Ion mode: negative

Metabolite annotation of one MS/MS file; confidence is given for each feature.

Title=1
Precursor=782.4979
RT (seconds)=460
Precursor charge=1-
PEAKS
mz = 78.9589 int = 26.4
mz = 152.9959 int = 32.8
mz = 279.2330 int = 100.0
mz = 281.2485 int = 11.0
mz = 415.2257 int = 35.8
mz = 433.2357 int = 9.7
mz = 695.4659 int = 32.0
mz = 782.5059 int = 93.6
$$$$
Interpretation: Head-group and chain ions give phosphatidylserine: PS 18:2_18:2, C42H74NO10P, [M-H]-. Chain lengths come from the fragments; sn-positions and double-bond positions are open.

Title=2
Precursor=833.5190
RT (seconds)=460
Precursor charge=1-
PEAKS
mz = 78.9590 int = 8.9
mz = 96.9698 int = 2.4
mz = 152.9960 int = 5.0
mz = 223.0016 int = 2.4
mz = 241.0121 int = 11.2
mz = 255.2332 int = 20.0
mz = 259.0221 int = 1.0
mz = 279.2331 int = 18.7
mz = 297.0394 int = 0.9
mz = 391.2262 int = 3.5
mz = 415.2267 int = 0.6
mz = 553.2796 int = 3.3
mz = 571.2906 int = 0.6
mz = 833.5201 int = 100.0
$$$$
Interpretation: Fragment formulas: 279.2331 C18H31O2-, 255.2332 C16H31O2-, 241.0121 C6H10O8P-, 78.9590 O3P-. PI 16:0_18:2, C43H79O13P, [M-H]-; phosphatidylinositol by its class-specific fragments. Chain lengths come from the fragments; sn-positions and double-bond positions are open.

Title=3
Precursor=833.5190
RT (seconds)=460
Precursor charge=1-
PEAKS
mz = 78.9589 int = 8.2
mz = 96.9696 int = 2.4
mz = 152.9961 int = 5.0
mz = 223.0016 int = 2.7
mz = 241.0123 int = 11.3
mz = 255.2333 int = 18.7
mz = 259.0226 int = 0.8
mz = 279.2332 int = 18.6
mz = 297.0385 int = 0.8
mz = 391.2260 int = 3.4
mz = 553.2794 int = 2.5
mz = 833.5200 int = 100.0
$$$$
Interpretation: Fragment formulas: 279.2332 C18H31O2-, 255.2333 C16H31O2-. phosphatidylinositol; PI 16:0_18:2; C43H79O13P; [M-H]-.

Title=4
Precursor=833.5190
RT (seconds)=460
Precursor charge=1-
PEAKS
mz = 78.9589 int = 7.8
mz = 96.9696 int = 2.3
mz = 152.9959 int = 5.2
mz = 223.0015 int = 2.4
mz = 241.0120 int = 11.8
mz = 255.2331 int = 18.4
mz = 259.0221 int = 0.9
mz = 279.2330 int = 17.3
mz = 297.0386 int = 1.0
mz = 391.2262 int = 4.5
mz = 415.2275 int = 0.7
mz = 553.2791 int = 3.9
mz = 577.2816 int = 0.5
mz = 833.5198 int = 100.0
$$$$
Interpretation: Head-group and chain ions give phosphatidylinositol: PI 16:0_18:2, C43H79O13P, [M-H]-.

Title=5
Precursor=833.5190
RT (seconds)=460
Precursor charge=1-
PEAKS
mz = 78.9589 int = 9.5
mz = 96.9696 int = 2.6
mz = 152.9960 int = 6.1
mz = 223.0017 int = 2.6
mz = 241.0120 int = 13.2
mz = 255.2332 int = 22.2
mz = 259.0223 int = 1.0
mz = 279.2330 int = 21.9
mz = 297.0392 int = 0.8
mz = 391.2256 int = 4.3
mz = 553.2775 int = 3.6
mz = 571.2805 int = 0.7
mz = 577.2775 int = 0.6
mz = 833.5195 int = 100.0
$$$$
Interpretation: Fragments: 391.2256 C19H36O6P-, 279.2330 C18H31O2-, 255.2332 C16H31O2-, 241.0120 C6H10O8P-, 152.9960 C3H6O5P-, 78.9589 O3P-. [M-H]- of PI 16:0_18:2, C43H79O13P (rule-based lipid annotation). Chain lengths come from the fragments; sn-positions and double-bond positions are open.

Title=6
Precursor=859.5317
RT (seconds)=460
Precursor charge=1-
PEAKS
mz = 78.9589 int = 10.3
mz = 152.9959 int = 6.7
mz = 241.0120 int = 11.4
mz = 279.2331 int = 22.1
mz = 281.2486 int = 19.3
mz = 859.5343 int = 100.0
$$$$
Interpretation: PI 18:1_18:2, C45H81O13P, [M-H]-; phosphatidylinositol by its class-specific fragments.

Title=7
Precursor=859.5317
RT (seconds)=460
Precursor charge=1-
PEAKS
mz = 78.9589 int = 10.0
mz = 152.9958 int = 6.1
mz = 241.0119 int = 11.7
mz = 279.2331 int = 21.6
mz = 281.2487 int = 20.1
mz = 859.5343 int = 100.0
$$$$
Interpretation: phosphatidylinositol; PI 18:1_18:2; C45H81O13P; [M-H]-.

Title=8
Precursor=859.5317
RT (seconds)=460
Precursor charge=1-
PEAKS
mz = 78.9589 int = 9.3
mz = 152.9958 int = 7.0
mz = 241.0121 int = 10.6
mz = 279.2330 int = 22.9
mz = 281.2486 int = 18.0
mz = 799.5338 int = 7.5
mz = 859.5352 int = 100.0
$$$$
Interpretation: [M-H]- of PI 18:1_18:2, C45H81O13P (rule-based lipid annotation).

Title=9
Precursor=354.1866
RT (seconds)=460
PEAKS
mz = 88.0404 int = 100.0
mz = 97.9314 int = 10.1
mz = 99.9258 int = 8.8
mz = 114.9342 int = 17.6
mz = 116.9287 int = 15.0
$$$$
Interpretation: No annotation.

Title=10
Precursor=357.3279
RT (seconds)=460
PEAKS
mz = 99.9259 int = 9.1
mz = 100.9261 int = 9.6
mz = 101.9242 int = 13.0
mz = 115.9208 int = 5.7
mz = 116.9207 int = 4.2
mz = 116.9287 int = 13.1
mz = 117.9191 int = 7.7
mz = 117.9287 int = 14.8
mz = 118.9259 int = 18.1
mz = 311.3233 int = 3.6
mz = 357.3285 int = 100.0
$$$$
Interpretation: Not annotated.

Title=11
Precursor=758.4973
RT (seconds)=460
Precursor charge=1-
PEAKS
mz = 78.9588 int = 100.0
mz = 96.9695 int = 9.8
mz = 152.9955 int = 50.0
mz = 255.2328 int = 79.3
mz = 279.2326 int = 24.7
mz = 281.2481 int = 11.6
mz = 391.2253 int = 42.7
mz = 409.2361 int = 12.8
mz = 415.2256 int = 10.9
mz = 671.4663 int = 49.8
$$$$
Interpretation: Assigned ions: 255.2328 C16H31O2-, 152.9955 C3H6O5P-, 78.9588 O3P-. Level 3: PS 16:0_18:2 | C40H74NO10P | [M-H]-.

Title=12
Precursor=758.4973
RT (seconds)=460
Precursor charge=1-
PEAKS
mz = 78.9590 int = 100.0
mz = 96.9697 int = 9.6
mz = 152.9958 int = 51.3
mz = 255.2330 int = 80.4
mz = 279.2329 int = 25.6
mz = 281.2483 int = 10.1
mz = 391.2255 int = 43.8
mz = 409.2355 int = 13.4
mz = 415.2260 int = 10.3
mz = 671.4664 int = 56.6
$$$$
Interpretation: Fragment formulas: 255.2330 C16H31O2-, 78.9590 O3P-. Fragments are those of a phosphatidylserine. Mass fits PS 16:0_18:2, C40H74NO10P, as [M-H]-.

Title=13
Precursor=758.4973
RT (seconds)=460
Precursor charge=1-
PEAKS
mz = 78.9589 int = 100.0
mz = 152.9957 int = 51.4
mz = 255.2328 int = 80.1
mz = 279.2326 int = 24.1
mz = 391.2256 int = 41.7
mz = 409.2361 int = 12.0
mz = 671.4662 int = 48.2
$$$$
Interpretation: Assigned ions: 255.2328 C16H31O2-, 152.9957 C3H6O5P-, 78.9589 O3P-. [M-H]- of PS 16:0_18:2, C40H74NO10P (rule-based lipid annotation).

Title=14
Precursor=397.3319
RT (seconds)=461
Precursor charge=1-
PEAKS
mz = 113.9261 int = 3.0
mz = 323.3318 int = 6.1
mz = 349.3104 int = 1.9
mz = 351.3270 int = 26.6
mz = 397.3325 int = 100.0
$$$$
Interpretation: Main product ions: 351.3270 C23H43O2-, 349.3104 C23H41O2-, 323.3318 C22H43O-. The ion is C24H45O4-.

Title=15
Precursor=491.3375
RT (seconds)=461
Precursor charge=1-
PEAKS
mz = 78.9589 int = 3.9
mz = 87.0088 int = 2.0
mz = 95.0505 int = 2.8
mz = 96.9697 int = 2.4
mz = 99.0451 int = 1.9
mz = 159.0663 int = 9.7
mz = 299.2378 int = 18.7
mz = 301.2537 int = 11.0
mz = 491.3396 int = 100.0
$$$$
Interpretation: Fragment formulas: 301.2537 C21H33O-, 299.2378 C21H31O-. The ion is C29H47O6-.

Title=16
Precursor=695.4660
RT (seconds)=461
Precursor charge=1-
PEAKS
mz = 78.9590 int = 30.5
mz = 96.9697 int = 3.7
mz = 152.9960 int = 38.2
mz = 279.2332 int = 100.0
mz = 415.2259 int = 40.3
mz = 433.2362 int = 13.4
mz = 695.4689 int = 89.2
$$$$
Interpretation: Peaks explained: 433.2362 C21H38O7P-, 415.2259 C21H36O6P-, 279.2332 C18H31O2-, 152.9960 C3H6O5P-, 78.9590 O3P-. PA 18:2_18:2, C39H69O8P, [M-H]-; phosphatidic acid by its class-specific fragments.

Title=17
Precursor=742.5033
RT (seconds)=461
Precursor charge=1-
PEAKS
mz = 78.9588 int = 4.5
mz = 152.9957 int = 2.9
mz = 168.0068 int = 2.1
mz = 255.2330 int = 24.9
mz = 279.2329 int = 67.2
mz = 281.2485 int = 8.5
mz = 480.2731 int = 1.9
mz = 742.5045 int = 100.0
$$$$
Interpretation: Fragment formulas: 281.2485 C18H33O2-, 279.2329 C18H31O2-, 255.2330 C16H31O2-. Best ion formula, uncertain: C40H73NO9P-.

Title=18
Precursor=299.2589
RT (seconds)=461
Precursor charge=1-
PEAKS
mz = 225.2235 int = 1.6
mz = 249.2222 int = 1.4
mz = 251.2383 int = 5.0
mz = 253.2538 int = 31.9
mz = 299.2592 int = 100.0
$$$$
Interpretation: Fragment formulas: 253.2538 C17H33O-, 251.2383 C17H31O-. The ion is C18H35O3-. Likely class: Fatty Acyls.

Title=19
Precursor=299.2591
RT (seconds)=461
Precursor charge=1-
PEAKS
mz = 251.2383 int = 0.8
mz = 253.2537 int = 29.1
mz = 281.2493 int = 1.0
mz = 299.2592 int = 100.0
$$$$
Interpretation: The ion is C18H35O3-. Likely class: Fatty Acyls.

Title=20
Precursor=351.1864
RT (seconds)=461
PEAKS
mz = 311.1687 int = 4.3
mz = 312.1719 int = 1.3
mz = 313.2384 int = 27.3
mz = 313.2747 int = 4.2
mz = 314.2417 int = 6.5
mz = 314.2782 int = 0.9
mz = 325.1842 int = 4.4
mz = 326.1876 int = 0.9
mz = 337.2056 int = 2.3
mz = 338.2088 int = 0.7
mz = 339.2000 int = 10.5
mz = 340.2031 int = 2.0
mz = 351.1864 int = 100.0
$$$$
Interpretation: Unassigned.
